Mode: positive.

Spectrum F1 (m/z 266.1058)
69.070:25[C5H9+] 181.012:9 198.044:100[C6H8N5OS+] 201.072:5 210.044:66[C7H8N5OS+] 266.107:22[C11H16N5OS+ precursor]
-> C11H16N5OS+; most likely C11H15N5OS as [M+H]+. No structure assigned. Likely class: Imidazopyrimidines. Estimated probability 0.96. tR 5.0 min.
Chance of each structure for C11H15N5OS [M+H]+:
  CSc1nc(NCC=C(C)C)c2[nH]c(=O)[nH]c2n1 (in silico) (0.14)
  other (0.86)

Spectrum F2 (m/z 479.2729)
123.055:99[C6H7N2O+] 255.097:68[C11H15N2O5+] 286.216:79[C19H28NO+] 302.211:14[C19H28NO2+] 304.227:13[C19H30NO2+] 312.195:12[C20H26NO2+] 330.206:87[C20H28NO3+] 347.233:35[C20H31N2O3+] 418.258:100[C24H36NO5+] 462.248:19[C25H36NO7+]
-> Composition C25H39N2O7+; not identified further. Estimated probability 0.92. tR 5.1 min.

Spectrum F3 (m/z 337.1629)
81.070:51[C6H9+] 105.070:38[C8H9+] 109.065:53[C7H9O+] 127.075:51[C7H11O2+] 145.101:47[C11H13+] 229.158:59[C16H21O+] 239.143:34[C17H19O+] 257.153:84[C17H21O2+] 275.164:100[C17H23O3+] 301.143:37[C18H21O4+]
-> C18H25O6+; most likely C18H24O6 as [M+H]+. No structure assigned. Estimated probability 0.82. tR 5.1 min.
Chance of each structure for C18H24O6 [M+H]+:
  CC1C2OC(=O)C3C(=O)C(C)(O)OC2C2CCCCC2C1(C)C3=O (0.09)
  CCCC1C2=C(CCC3=C(CC1CC)C(=O)OC3O)C(O)OC2=O (0.04)
  other (0.87)

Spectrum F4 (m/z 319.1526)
105.070:23[C8H9+] 109.065:31[C7H9O+] 127.075:21[C7H11O2+] 145.101:22[C11H13+] 215.107:28[C14H15O2+] 229.159:32[C16H21O+] 257.153:68[C17H21O2+] 273.150:26 275.164:100[C17H23O3+] 319.155:28[C18H23O5+ precursor]
-> Composition C18H23O5+; not identified further. Estimated probability 0.99. tR 5.1 min.

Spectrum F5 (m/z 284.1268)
91.054:22[C7H7+ benzyl/tropylium] 120.081:100[C8H10N+ phenylalanine immonium] 166.086:44[C9H12NO2+ (*NC(Cc1ccccc1)C(=O)O)] 223.096:7
-> [M+H]+ of C17H17NO3; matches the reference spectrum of O=C(Cc1ccccc1)NC(Cc1ccccc1)C(=O)O. Compound class: Carboxylic acids and derivatives. tR 5.0 min.

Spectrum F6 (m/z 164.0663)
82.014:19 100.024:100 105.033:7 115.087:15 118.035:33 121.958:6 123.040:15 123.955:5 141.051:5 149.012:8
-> Unknown. tR 5.1 min.

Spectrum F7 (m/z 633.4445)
196.133:9[C11H18NO2+] 213.160:16[C11H21N2O2+] 259.165:83[C12H23N2O4+] 321.258:10[C24H33+] 339.268:9[C24H35O+] 551.419:11[C35H55N2O3+] 569.434:5 597.426:100[C36H57N2O5+] 615.436:79[C36H59N2O6+] 633.446:49[C36H61N2O7+ precursor]
-> C36H61N2O7+; most likely C36H60N2O7 as [M+H]+. No structure assigned. Likely class: Steroids and steroid derivatives. Estimated probability 0.83. tR 5.0 min.

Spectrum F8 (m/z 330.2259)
72.044:12[C3H6NO+] 90.055:66[C3H8NO2+] 177.164:17[C13H21+] 187.148:8[C14H19+] 195.174:12[C13H23O+] 240.196:29[C14H26NO2+] 252.196:31[C15H26NO2+] 259.190:100[C14H27O4+] 294.206:34[C17H28NO3+] 312.216:62[C17H30NO4+]
-> C17H32NO5+; most likely C17H31NO5 as [M+H]+. No structure assigned. Likely class: Carboxylic acids and derivatives. Estimated probability 1.00. tR 5.1 min.
Chance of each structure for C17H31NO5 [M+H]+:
  O=C(O)CCCCCCCCCCCCC(=O)NCCC(=O)O (in silico) (0.21)
  other (0.79)

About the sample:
Organism or sample type: Panthera leo
Mass spectrometer: Q Exactive
Run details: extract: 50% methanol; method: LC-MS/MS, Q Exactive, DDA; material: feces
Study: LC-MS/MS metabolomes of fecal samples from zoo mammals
